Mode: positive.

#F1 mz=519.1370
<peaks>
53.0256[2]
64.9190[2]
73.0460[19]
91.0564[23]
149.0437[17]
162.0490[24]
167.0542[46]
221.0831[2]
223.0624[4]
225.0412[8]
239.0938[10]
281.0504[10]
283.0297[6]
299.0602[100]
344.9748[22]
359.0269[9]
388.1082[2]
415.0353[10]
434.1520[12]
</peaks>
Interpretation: Not annotated. Retention time: 1.5 min.

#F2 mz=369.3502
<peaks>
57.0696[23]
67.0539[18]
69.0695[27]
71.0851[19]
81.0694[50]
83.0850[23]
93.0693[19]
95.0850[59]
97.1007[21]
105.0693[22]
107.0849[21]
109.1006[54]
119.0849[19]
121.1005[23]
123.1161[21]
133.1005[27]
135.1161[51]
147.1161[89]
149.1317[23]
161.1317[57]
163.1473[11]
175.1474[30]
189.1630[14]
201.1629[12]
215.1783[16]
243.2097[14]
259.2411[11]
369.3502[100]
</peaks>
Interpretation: Ion formula C27H45+; adduct and structure open. Likely class: Steroids and steroid derivatives. Retention time: 1.5 min.
Peak assignments: m/z 369.3502 precursor; m/z 243.2097 C18H27+; m/z 215.1783 C16H23+; m/z 201.1629 C15H21+; m/z 189.1630 C14H21+; m/z 175.1474 C13H19+; m/z 163.1473 C12H19+; m/z 161.1317 C12H17+; m/z 149.1317 C11H17+; m/z 147.1161 C11H15+; m/z 135.1161 C10H15+; m/z 133.1005 C10H13+; m/z 123.1161 C9H15+; m/z 121.1005 C9H13+; m/z 119.0849 C9H11+; m/z 109.1006 C8H13+; m/z 107.0849 C8H11+; m/z 105.0693 C8H9+; m/z 97.1007 C7H13+; m/z 95.0850 C7H11+; m/z 93.0693 C7H9+; m/z 83.0850 C6H11+; m/z 81.0694 C6H9+; m/z 71.0851 C5H11+; m/z 69.0695 C5H9+; m/z 67.0539 C5H7+; m/z 57.0696 C4H9+

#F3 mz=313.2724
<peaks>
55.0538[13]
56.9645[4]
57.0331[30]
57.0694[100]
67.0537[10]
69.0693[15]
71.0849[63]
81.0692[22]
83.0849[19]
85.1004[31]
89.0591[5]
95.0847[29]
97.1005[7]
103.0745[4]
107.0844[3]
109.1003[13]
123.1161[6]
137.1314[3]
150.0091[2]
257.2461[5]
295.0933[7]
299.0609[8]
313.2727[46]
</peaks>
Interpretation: [M+H-H2O]+ of MG 16:0, C19H38O4. Retention time: 1.5 min.
Peak assignments: m/z 313.2727 precursor; m/z 257.2461 C16H33O2+ (C3H4O lost); m/z 123.1161 C9H15+; m/z 109.1003 C8H13+; m/z 97.1005 C7H13+; m/z 95.0847 C7H11+; m/z 85.1004 C6H13+; m/z 83.0849 C6H11+; m/z 81.0692 C6H9+; m/z 71.0849 C5H11+; m/z 69.0693 C5H9+; m/z 67.0537 C5H7+; m/z 57.0694 C4H9+; m/z 57.0331 C3H5O+; m/z 55.0538 C4H7+

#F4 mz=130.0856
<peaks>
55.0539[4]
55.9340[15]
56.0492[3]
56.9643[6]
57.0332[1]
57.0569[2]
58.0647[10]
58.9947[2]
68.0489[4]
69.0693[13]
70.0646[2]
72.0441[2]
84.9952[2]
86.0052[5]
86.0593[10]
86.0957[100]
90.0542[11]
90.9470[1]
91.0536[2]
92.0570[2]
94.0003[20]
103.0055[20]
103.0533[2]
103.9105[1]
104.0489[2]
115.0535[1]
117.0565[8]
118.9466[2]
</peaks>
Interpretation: Ion formula C6H12NO2+; adduct and structure open. May be an in-source fragment. Retention time: 1.6 min.
Peak assignments: m/z 90.0542 C3H8NO2+ (C3H4 lost); m/z 86.0957 C5H12N+ (CO2 lost); m/z 86.0593 C4H8NO+ (C2H4O lost); m/z 69.0693 C5H9+ (CH3NO2 lost); m/z 58.0647 C3H8N+ (C3H4O2 lost)

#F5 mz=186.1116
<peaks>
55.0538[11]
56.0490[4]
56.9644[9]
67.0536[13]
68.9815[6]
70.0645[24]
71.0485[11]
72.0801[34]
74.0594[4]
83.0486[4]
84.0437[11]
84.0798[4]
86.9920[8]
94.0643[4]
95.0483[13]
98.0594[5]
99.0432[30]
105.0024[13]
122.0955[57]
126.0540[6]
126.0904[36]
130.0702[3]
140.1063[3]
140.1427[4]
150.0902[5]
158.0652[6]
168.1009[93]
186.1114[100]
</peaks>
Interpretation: Ion formula C9H16NO3+; adduct and structure open. Retention time: 1.6 min.
Peak assignments: m/z 186.1114 precursor; m/z 168.1009 C9H14NO2+ (H2O lost); m/z 150.0902 C9H12NO+ (2 H2O lost); m/z 126.0904 C7H12NO+ (C2H4O2 lost); m/z 126.0540 C6H8NO2+ (C3H8O lost); m/z 122.0955 C8H12N+ (CH2O2 + H2O lost); m/z 99.0432 C5H7O2+ (C4H9NO lost); m/z 98.0594 C5H8NO+ (C4H8O2 lost); m/z 95.0483 C6H7O+ (C3H9NO2 lost); m/z 84.0798 C5H10N+; m/z 84.0437 C4H6NO+; m/z 83.0486 C5H7O+; m/z 74.0594 C3H8NO+; m/z 72.0801 C4H10N+; m/z 71.0485 C4H7O+; m/z 70.0645 C4H8N+; m/z 67.0536 C5H7+; m/z 56.0490 C3H6N+; m/z 55.0538 C4H7+

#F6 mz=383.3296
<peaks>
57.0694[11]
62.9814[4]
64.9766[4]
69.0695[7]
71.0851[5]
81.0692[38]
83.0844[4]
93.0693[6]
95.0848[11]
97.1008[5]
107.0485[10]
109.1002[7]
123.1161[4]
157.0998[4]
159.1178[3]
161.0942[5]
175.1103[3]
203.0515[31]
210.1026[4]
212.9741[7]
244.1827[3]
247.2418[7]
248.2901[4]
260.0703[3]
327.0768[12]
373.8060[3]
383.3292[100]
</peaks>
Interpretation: Ion formula C27H43O+; adduct and structure open. Retention time: 1.6 min.
Peak assignments: m/z 383.3292 precursor; m/z 175.1103 C12H15O+; m/z 161.0942 C11H13O+; m/z 157.0998 C12H13+; m/z 123.1161 C9H15+; m/z 109.1002 C8H13+; m/z 107.0485 C7H7O+; m/z 97.1008 C7H13+; m/z 95.0848 C7H11+; m/z 93.0693 C7H9+; m/z 83.0844 C6H11+; m/z 81.0692 C6H9+; m/z 71.0851 C5H11+; m/z 69.0695 C5H9+; m/z 57.0694 C4H9+
Possible structures for C27H42O [M+H]+ (probability): 3,5-cholestadien-7-one, CC(C)CCCC(C)C1CCC2C3C(=O)C=C4C=CCCC4(C)C3CCC12C: 19%; CC(C)CCCC(C)C1CCC2C3C(C=O)=C4C=CCCC4(C)C3CCC12C: 8%; CC(C)CCCC(C)C1CCC2C3=CC=C4C=C(O)CCC4(C)C3CCC21C: 6%; CC(C)CCCC(C)C1CCC2C3=CC=C4CC(=O)CCC4(C)C3CCC21C: 6%; not listed: 61%

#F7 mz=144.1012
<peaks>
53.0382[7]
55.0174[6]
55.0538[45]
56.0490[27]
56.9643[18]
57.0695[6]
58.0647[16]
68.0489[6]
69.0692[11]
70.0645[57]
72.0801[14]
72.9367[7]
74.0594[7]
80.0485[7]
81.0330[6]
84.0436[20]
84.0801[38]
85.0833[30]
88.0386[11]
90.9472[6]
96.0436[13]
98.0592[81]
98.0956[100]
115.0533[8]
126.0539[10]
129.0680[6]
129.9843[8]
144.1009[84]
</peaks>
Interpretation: Ion formula C7H14NO2+; adduct and structure open. Retention time: 1.6 min.
Peak assignments: m/z 144.1009 precursor; m/z 98.0956 C6H12N+ (CH2O2 lost); m/z 98.0592 C5H8NO+ (C2H6O lost); m/z 96.0436 C5H6NO+ (C2H8O lost); m/z 88.0386 C3H6NO2+ (C4H8 lost); m/z 84.0801 C5H10N+ (C2H4O2 lost); m/z 84.0436 C4H6NO+ (C3H8O lost); m/z 81.0330 C5H5O+ (C2H9NO lost); m/z 80.0485 C5H6N+ (C2H8O2 lost); m/z 74.0594 C3H8NO+ (C4H6O lost); m/z 72.0801 C4H10N+ (C3H4O2 lost); m/z 70.0645 C4H8N+ (C3H6O2 lost); m/z 69.0692 C5H9+ (C2H5NO2 lost); m/z 68.0489 C4H6N+ (C3H8O2 lost); m/z 58.0647 C3H8N+ (C4H6O2 lost); m/z 57.0695 C4H9+ (C3H5NO2 lost); m/z 56.0490 C3H6N+ (C4H8O2 lost); m/z 55.0538 C4H7+ (C3H7NO2 lost); m/z 55.0174 C3H3O+ (C4H11NO lost); m/z 53.0382 C4H5+ (C3H9NO2 lost)

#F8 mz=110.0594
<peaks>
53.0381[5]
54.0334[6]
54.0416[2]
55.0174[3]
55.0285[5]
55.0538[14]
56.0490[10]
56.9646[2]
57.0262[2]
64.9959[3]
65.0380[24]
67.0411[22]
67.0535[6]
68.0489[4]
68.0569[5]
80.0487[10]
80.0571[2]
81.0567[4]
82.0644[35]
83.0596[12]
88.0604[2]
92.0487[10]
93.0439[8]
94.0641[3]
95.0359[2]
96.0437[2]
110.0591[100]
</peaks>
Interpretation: C6H8NO+; most likely C6H7NO as [M+H]+. No structure assigned. Retention time: 1.6 min.
Peak assignments: m/z 110.0591 precursor; m/z 96.0437 C5H6NO+ (CH2 lost); m/z 92.0487 C6H6N+ (H2O lost); m/z 82.0644 C5H8N+ (CO lost); m/z 80.0487 C5H6N+ (CH2O lost); m/z 68.0489 C4H6N+ (C2H2O lost); m/z 67.0535 C5H7+ (HNCO lost); m/z 65.0380 C5H5+ (CH3NO lost); m/z 56.0490 C3H6N+ (C3H2O lost); m/z 55.0538 C4H7+ (C2HNO lost); m/z 55.0174 C3H3O+ (C3H5N lost); m/z 54.0334 C3H4N+ (C3H4O lost); m/z 53.0381 C4H5+ (C2H3NO lost)

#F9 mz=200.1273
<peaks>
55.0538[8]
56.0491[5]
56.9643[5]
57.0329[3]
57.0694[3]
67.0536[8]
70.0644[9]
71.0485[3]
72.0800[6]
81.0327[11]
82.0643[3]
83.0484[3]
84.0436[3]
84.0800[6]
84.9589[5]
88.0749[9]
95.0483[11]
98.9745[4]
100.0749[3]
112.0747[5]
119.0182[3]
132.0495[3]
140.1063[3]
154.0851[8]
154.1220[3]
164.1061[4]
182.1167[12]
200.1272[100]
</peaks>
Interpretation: Ion formula C10H18NO3+; adduct and structure open. Retention time: 1.6 min.
Peak assignments: m/z 200.1272 precursor; m/z 182.1167 C10H16NO2+ (H2O lost); m/z 164.1061 C10H14NO+ (2 H2O lost); m/z 154.1220 C9H16NO+ (CH2O2 lost); m/z 154.0851 C8H12NO2+ (C2H6O lost); m/z 140.1063 C8H14NO+ (C2H4O2 lost); m/z 112.0747 C6H10NO+ (C4H8O2 lost); m/z 100.0749 C5H10NO+; m/z 95.0483 C6H7O+; m/z 88.0749 C4H10NO+; m/z 84.0800 C5H10N+; m/z 84.0436 C4H6NO+; m/z 83.0484 C5H7O+; m/z 82.0643 C5H8N+; m/z 81.0327 C5H5O+; m/z 72.0800 C4H10N+; m/z 71.0485 C4H7O+; m/z 70.0644 C4H8N+; m/z 67.0536 C5H7+; m/z 57.0694 C4H9+; m/z 57.0329 C3H5O+; m/z 56.0491 C3H6N+; m/z 55.0538 C4H7+

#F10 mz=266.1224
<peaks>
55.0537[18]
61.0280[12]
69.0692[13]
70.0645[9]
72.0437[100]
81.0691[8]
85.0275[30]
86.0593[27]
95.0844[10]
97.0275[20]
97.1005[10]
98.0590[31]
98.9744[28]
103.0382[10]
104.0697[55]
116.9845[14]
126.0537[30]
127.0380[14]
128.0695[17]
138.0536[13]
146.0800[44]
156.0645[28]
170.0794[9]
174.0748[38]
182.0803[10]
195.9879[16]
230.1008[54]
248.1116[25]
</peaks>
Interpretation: Ion formula C10H20NO7+; adduct and structure open. Retention time: 1.6 min.
Peak assignments: m/z 248.1116 C10H18NO6+ (H2O lost); m/z 230.1008 C10H16NO5+ (2 H2O lost); m/z 182.0803 C9H12NO3+ (CH8O4 lost); m/z 174.0748 C7H12NO4+ (C3H8O3 lost); m/z 170.0794 C8H12NO3+ (C2H8O4 lost); m/z 156.0645 C7H10NO3+; m/z 146.0800 C6H12NO3+; m/z 138.0536 C7H8NO2+; m/z 128.0695 C6H10NO2+; m/z 127.0380 C6H7O3+; m/z 126.0537 C6H8NO2+; m/z 104.0697 C4H10NO2+; m/z 103.0382 C4H7O3+; m/z 98.0590 C5H8NO+; m/z 97.1005 C7H13+; m/z 97.0275 C5H5O2+; m/z 95.0844 C7H11+; m/z 86.0593 C4H8NO+; m/z 85.0275 C4H5O2+; m/z 81.0691 C6H9+; m/z 72.0437 C3H6NO+; m/z 70.0645 C4H8N+; m/z 69.0692 C5H9+; m/z 61.0280 C2H5O2+; m/z 55.0537 C4H7+

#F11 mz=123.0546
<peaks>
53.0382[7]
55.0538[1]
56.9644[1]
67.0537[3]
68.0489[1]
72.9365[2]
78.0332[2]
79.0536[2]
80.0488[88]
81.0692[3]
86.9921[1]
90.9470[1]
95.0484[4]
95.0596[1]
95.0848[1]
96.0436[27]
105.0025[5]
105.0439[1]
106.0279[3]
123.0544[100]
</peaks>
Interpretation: [M+H]+ of Nicotinamide (C6H6N2O); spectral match. NC(=O)c1cccnc1 Alternative with the same formula: Isonicotinamide (NC(=O)c1ccncc1). Retention time: 1.6 min.
Peak assignments: m/z 123.0544 precursor; m/z 106.0279 C6H4NO+ (NH3 lost); m/z 105.0439 C6H5N2+ (H2O lost); m/z 96.0436 C5H6NO+ (HCN lost); m/z 80.0488 C5H6N+ (HNCO lost); m/z 78.0332 C5H4N+ (CH3NO lost); m/z 68.0489 C4H6N+ (C2HNO lost); m/z 53.0382 C4H5+ (C2H2N2O lost)

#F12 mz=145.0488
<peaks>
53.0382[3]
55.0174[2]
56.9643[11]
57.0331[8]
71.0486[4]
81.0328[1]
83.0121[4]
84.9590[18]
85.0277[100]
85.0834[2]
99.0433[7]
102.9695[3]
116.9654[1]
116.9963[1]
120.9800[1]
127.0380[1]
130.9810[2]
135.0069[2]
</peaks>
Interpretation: Ion formula C6H9O4+; adduct and structure open. Retention time: 1.7 min.
Peak assignments: m/z 99.0433 C5H7O2+ (CH2O2 lost); m/z 85.0277 C4H5O2+ (C2H4O2 lost); m/z 83.0121 C4H3O2+ (C2H6O2 lost); m/z 57.0331 C3H5O+ (C3H4O3 lost)

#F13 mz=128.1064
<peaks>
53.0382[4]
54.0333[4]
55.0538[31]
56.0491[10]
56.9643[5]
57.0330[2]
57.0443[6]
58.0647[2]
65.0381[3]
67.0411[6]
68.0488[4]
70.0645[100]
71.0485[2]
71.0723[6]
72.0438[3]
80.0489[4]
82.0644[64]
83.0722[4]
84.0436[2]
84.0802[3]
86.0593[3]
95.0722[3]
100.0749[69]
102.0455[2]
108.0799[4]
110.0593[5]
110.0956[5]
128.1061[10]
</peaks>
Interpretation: Ion formula C7H14NO+; adduct and structure open. Retention time: 1.7 min.
Peak assignments: m/z 128.1061 precursor; m/z 110.0956 C7H12N+ (H2O lost); m/z 100.0749 C5H10NO+ (C2H4 lost); m/z 82.0644 C5H8N+ (C2H6O lost); m/z 70.0645 C4H8N+ (C3H6O lost); m/z 68.0488 C4H6N+ (C3H8O lost); m/z 56.0491 C3H6N+ (C4H8O lost); m/z 55.0538 C4H7+ (C3H7NO lost); m/z 54.0333 C3H4N+ (C4H10O lost)

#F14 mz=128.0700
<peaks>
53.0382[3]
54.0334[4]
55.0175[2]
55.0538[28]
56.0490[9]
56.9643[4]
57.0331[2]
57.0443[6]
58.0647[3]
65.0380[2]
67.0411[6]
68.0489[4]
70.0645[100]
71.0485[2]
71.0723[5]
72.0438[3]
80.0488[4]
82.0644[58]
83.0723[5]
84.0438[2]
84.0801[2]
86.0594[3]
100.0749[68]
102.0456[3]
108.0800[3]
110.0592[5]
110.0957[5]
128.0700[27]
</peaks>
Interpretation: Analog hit: 4-Hydroxy-2,5-Dimethylfuran-3(2h)-One | CC1=C(O)C(=O)C(C)O1 | [M+H]+ | delta -0.9840 | +HN -O. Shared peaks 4, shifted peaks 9. Formula C6H9NO2, [M+H]+. Treat the relationship as a lead only. Co-elutes with F10, which gives this ion as a fragment: possibly formed in the source. Retention time: 1.7 min.
Peak assignments: m/z 128.0700 precursor; m/z 110.0592 C6H8NO+ (H2O lost); m/z 100.0749 C5H10NO+ (CO lost); m/z 86.0594 C4H8NO+ (C2H2O lost); m/z 84.0801 C5H10N+ (CO2 lost); m/z 84.0438 C4H6NO+ (C2H4O lost); m/z 82.0644 C5H8N+ (CH2O2 lost); m/z 71.0485 C4H7O+ (C2H3NO lost); m/z 70.0645 C4H8N+ (C2H2O2 lost); m/z 58.0647 C3H8N+ (C3H2O2 lost); m/z 57.0331 C3H5O+ (C3H5NO lost); m/z 56.0490 C3H6N+ (C3H4O2 lost); m/z 55.0538 C4H7+ (C2H3NO2 lost); m/z 55.0175 C3H3O+ (C3H7NO lost); m/z 54.0334 C3H4N+ (C3H6O2 lost)

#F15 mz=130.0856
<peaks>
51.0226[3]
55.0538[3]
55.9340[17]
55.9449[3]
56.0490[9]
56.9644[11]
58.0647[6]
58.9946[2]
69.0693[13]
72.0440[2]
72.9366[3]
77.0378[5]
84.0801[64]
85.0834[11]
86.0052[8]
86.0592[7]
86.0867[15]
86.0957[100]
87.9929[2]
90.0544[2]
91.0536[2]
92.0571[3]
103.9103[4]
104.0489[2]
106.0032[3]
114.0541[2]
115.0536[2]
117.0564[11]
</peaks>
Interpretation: Ion formula C6H12NO2+; adduct and structure open. May be an in-source fragment. Retention time: 1.7 min.
Peak assignments: m/z 86.0957 C5H12N+ (CO2 lost); m/z 86.0592 C4H8NO+ (C2H4O lost); m/z 84.0801 C5H10N+ (CH2O2 lost); m/z 77.0378 C6H5+ (2 H2O + NH3 lost); m/z 69.0693 C5H9+ (CH3NO2 lost); m/z 58.0647 C3H8N+ (C3H4O2 lost); m/z 56.0490 C3H6N+ (C3H6O2 lost)

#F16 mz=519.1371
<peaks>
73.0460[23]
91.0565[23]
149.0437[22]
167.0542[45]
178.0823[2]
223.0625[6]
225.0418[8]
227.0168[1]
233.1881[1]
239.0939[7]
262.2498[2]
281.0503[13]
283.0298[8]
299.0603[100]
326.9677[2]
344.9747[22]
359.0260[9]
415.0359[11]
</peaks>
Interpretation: Unknown. Retention time: 1.7 min.

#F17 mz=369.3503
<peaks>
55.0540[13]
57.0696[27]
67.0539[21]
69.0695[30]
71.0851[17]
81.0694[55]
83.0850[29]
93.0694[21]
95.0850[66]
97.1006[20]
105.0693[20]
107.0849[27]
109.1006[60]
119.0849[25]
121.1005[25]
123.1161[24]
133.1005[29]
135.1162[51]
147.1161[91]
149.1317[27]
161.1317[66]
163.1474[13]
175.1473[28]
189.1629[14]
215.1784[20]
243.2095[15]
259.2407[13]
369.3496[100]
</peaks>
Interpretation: Ion formula C27H45+; adduct and structure open. Likely class: Steroids and steroid derivatives. Retention time: 1.7 min.
Peak assignments: m/z 369.3496 precursor; m/z 259.2407 C19H31+; m/z 243.2095 C18H27+; m/z 215.1784 C16H23+; m/z 189.1629 C14H21+; m/z 175.1473 C13H19+; m/z 163.1474 C12H19+; m/z 161.1317 C12H17+; m/z 149.1317 C11H17+; m/z 147.1161 C11H15+; m/z 135.1162 C10H15+; m/z 133.1005 C10H13+; m/z 123.1161 C9H15+; m/z 121.1005 C9H13+; m/z 119.0849 C9H11+; m/z 109.1006 C8H13+; m/z 107.0849 C8H11+; m/z 105.0693 C8H9+; m/z 97.1006 C7H13+; m/z 95.0850 C7H11+; m/z 93.0694 C7H9+; m/z 83.0850 C6H11+; m/z 81.0694 C6H9+; m/z 71.0851 C5H11+; m/z 69.0695 C5H9+; m/z 67.0539 C5H7+; m/z 57.0696 C4H9+; m/z 55.0540 C4H7+

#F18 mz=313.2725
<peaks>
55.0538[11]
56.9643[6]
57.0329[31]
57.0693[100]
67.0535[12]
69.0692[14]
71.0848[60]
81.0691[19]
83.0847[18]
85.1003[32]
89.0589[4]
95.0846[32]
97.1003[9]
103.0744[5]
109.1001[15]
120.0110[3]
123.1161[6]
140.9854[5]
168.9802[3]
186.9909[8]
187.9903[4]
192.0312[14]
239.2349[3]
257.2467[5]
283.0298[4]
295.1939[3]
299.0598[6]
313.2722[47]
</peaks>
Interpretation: [M+H-H2O]+ of MG 16:0, C19H38O4. Retention time: 1.7 min.
Peak assignments: m/z 313.2722 precursor; m/z 123.1161 C9H15+; m/z 109.1001 C8H13+; m/z 103.0744 C5H11O2+; m/z 97.1003 C7H13+; m/z 95.0846 C7H11+; m/z 85.1003 C6H13+; m/z 83.0847 C6H11+; m/z 81.0691 C6H9+; m/z 71.0848 C5H11+; m/z 69.0692 C5H9+; m/z 67.0535 C5H7+; m/z 57.0693 C4H9+; m/z 57.0329 C3H5O+; m/z 55.0538 C4H7+

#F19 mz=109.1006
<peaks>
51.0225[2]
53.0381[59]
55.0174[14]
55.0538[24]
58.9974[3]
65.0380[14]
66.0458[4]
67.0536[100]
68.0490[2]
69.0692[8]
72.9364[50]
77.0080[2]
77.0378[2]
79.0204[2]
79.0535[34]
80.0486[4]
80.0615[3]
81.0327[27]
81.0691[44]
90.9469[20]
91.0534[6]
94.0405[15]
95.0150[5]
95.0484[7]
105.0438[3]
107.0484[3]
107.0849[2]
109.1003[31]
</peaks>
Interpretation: Ion formula C8H13+; adduct and structure open. May be an in-source fragment. Retention time: 1.8 min.
Peak assignments: m/z 109.1003 precursor; m/z 81.0691 C6H9+ (C2H4 lost); m/z 79.0535 C6H7+ (C2H6 lost); m/z 69.0692 C5H9+ (C3H4 lost); m/z 67.0536 C5H7+ (C3H6 lost); m/z 65.0380 C5H5+ (C3H8 lost); m/z 55.0538 C4H7+ (C4H6 lost); m/z 53.0381 C4H5+ (C4H8 lost)

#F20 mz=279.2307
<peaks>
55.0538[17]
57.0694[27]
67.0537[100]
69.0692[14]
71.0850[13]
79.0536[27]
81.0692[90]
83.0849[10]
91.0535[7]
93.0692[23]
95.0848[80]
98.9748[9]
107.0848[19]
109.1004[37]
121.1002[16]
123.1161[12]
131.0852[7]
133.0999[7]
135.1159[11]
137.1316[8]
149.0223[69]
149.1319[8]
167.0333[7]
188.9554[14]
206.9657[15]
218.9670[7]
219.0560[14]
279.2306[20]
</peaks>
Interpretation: Ion formula C18H31O2+; adduct and structure open. Likely class: Fatty Acyls. Retention time: 1.8 min.
Peak assignments: m/z 279.2306 precursor; m/z 149.1319 C11H17+; m/z 137.1316 C10H17+; m/z 135.1159 C10H15+; m/z 133.0999 C10H13+; m/z 131.0852 C10H11+; m/z 123.1161 C9H15+; m/z 121.1002 C9H13+; m/z 109.1004 C8H13+; m/z 107.0848 C8H11+; m/z 95.0848 C7H11+; m/z 93.0692 C7H9+; m/z 91.0535 C7H7+; m/z 83.0849 C6H11+; m/z 81.0692 C6H9+; m/z 79.0536 C6H7+; m/z 71.0850 C5H11+; m/z 69.0692 C5H9+; m/z 67.0537 C5H7+; m/z 57.0694 C4H9+; m/z 55.0538 C4H7+

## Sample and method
Organism: Homo sapiens
MS platform: Orbitrap Fusion Lumos
Extract: cold ethanol protein precipitation
Method: C18 HSS T3, positive mode
Material: plasma (NIST RM 8231 suite)
Group: suite 1 material B
Title: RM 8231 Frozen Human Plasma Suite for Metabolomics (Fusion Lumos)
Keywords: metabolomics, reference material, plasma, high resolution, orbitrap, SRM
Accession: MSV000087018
